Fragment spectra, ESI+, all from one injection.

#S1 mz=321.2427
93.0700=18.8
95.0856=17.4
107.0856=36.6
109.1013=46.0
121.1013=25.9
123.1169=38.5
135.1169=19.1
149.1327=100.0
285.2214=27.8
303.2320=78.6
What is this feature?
Ion formula C20H33O3+; adduct and structure open. Class: Prenol lipids. (p = 1.00). Retention 620 s.
Assigned peaks: 93.0700: C7H9+ | 95.0856: C7H11+ | 107.0856: C8H11+ | 109.1013: C8H13+ | 121.1013: C9H13+ | 123.1169: C9H15+ | 135.1169: C10H15+ | 149.1327: C11H17+ | 285.2214: C20H29O+ (2 H2O lost) | 303.2320: C20H31O2+ (H2O lost)

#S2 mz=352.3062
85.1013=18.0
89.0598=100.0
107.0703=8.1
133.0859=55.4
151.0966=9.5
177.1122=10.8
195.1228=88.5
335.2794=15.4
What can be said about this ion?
C18H42NO5+; most likely C18H38O5 as [M+NH4]+. No structure assigned. Class: Organooxygen compounds. (p = 0.99). Retention 625 s.
Chance of each structure for C18H38O5 [M+NH4]+: 2-[2-[2-(2-decoxyethoxy)ethoxy]ethoxy]ethanol, CCCCCCCCCCOCCOCCOCCOCCO, p=0.37 | 2-[2-[2-[2-(8-methylnonoxy)ethoxy]ethoxy]ethoxy]ethanol, CC(C)CCCCCCCOCCOCCOCCOCCO, p=0.05 | something else, p=0.58
Assigned peaks: 85.1013: C6H13+ | 107.0703: C4H11O3+ | 151.0966: C6H15O4+ | 195.1228: C8H19O5+ | 335.2794: C18H39O5+ (NH3 lost)

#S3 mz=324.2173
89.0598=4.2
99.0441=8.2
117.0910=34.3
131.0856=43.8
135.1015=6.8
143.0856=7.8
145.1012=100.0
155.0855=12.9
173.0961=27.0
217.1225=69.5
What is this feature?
Ion formula C18H30NO4+; adduct and structure open. (p = 1.00). Retention 612 s.
Assigned peaks: 99.0441: C5H7O2+ | 117.0910: C6H13O2+ | 131.0856: C10H11+ | 135.1015: C6H15O3+ | 143.0856: C11H11+ | 145.1012: C11H13+ | 155.0855: C12H11+ | 173.0961: C12H13O+

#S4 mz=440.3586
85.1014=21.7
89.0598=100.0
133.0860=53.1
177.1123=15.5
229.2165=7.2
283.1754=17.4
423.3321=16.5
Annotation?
C22H50NO7+; most likely C22H46O7 as [M+NH4]+. No structure assigned. Class: Organooxygen compounds. (p = 1.00). Retention 625 s.
Chance of each structure for C22H46O7 [M+NH4]+: CCCCCCCCCCOCCOCCOCCOCCOCCOCCO, p=0.45 | CC(C)CCCCCCCOCCOCCOCCOCCOCCOCCO, p=0.06 | something else, p=0.49
Assigned peaks: 85.1014: C6H13+ | 89.0598: C4H9O2+ | 133.0860: C6H13O3+ | 177.1123: C8H17O4+ | 229.2165: C14H29O2+ | 283.1754: C12H27O7+ | 423.3321: C22H47O7+ (NH3 lost)

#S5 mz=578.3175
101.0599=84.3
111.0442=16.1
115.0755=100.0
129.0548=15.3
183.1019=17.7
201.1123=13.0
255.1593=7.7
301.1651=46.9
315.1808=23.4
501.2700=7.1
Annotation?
C27H48NO12+; most likely C27H44O12 as [M+NH4]+. No structure assigned. Class: Carboxylic acids and derivatives. (p = 0.94). Retention 612 s.
Assigned peaks: 101.0599: C5H9O2+ | 111.0442: C6H7O2+ | 115.0755: C6H11O2+ | 129.0548: C6H9O3+ | 183.1019: C10H15O3+ | 201.1123: C10H17O4+ | 255.1593: C14H23O4+ | 301.1651: C15H25O6+ | 315.1808: C16H27O6+ | 501.2700: C25H41O10+ (C2H7NO2 lost)

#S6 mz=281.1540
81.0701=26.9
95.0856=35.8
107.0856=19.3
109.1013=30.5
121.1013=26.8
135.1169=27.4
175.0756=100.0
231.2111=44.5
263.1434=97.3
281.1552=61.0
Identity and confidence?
Ion formula C19H21O2+; adduct and structure open. (p = 0.99). Retention 624 s.
Assigned peaks: 81.0701: C6H9+ | 95.0856: C7H11+ | 107.0856: C8H11+ | 109.1013: C8H13+ | 121.1013: C9H13+ | 135.1169: C10H15+ | 175.0756: C11H11O2+ | 263.1434: C19H19O+ (H2O lost) | 281.1552: C19H21O2+ precursor

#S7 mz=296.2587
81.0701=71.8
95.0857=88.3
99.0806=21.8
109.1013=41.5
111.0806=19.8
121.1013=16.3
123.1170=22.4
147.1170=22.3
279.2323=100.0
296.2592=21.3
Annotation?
Ion formula C18H34NO2+; adduct and structure open. (p = 1.00). Retention 613 s.
Assigned peaks: 81.0701: C6H9+ | 95.0857: C7H11+ | 99.0806: C6H11O+ | 109.1013: C8H13+ | 111.0806: C7H11O+ | 121.1013: C9H13+ | 123.1170: C9H15+ | 147.1170: C11H15+ | 279.2323: C18H31O2+ (NH3 lost) | 296.2592: C18H34NO2+ precursor

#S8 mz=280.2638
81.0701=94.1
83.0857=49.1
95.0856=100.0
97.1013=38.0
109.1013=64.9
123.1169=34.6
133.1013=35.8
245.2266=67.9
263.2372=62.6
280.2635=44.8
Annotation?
Ion formula C18H34NO+; adduct and structure open. Class: Fatty Acyls. (p = 0.99). Retention 612 s.
Assigned peaks: 81.0701: C6H9+ | 83.0857: C6H11+ | 95.0856: C7H11+ | 97.1013: C7H13+ | 109.1013: C8H13+ | 123.1169: C9H15+ | 133.1013: C10H13+ | 245.2266: C18H29+ (H2O + NH3 lost) | 263.2372: C18H31O+ (NH3 lost) | 280.2635: C18H34NO+ precursor

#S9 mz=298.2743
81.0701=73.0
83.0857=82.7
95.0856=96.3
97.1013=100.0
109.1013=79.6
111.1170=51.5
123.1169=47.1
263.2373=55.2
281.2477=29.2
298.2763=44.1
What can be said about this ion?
Ion formula C18H36NO2+; adduct and structure open. Class: Fatty Acyls. (p = 1.00). Retention 624 s.
Assigned peaks: 81.0701: C6H9+ | 83.0857: C6H11+ | 95.0856: C7H11+ | 97.1013: C7H13+ | 109.1013: C8H13+ | 111.1170: C8H15+ | 123.1169: C9H15+ | 263.2373: C18H31O+ (H2O + NH3 lost) | 281.2477: C18H33O2+ (NH3 lost) | 298.2763: C18H36NO2+ precursor

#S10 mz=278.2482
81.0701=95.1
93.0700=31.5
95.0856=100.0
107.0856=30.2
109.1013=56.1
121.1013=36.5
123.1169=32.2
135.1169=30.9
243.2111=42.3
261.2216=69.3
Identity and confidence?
Ion formula C18H32NO+; adduct and structure open. (p = 0.96). Retention 623 s.
Assigned peaks: 81.0701: C6H9+ | 93.0700: C7H9+ | 95.0856: C7H11+ | 107.0856: C8H11+ | 109.1013: C8H13+ | 121.1013: C9H13+ | 123.1169: C9H15+ | 135.1169: C10H15+ | 243.2111: C18H27+ (H2O + NH3 lost) | 261.2216: C18H29O+ (NH3 lost)

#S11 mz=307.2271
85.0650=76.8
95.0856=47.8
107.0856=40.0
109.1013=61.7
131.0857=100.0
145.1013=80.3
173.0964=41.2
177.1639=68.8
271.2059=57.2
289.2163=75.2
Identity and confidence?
C19H31O3+; most likely C19H30O3 as [M+H]+. No structure assigned. (p = 0.85). Retention 615 s.
Assigned peaks: 85.0650: C5H9O+ | 95.0856: C7H11+ | 107.0856: C8H11+ | 109.1013: C8H13+ | 131.0857: C10H11+ | 145.1013: C11H13+ | 177.1639: C13H21+ | 271.2059: C19H27O+ (2 H2O lost) | 289.2163: C19H29O2+ (H2O lost)

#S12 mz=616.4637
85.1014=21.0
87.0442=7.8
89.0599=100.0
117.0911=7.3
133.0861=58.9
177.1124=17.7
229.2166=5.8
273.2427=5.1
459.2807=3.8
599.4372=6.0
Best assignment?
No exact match. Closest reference: Polidocanol, CCCCCCCCCCCCOCCOCCOCCOCCOCCOCCOCCOCCOCCO ([M+NH4]+ 600.4681), shifted by +15.9949 (+O). That gives C30H62O11 ([M+NH4]+). Probably an extra oxygen (hydroxylated or oxidized form); the site is not known. The link is tentative. Retention 623 s.
Assigned peaks: 85.1014: C6H13+ | 87.0442: C4H7O2+ | 89.0599: C4H9O2+ | 117.0911: C6H13O2+ | 133.0861: C6H13O3+ | 177.1124: C8H17O4+ | 229.2166: C14H29O2+ | 273.2427: C16H33O3+ | 599.4372: C30H63O11+ (NH3 lost)

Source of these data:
Source given for the study: environmental samples
Acquired on: Q Exactive
Study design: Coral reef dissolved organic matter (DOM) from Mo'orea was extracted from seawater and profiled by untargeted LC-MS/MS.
Material: seawater DOM (PPL extract)
Setting: coral reef, Mo'orea
Method: Q Exactive LC-MS/MS, PPL extract
Project: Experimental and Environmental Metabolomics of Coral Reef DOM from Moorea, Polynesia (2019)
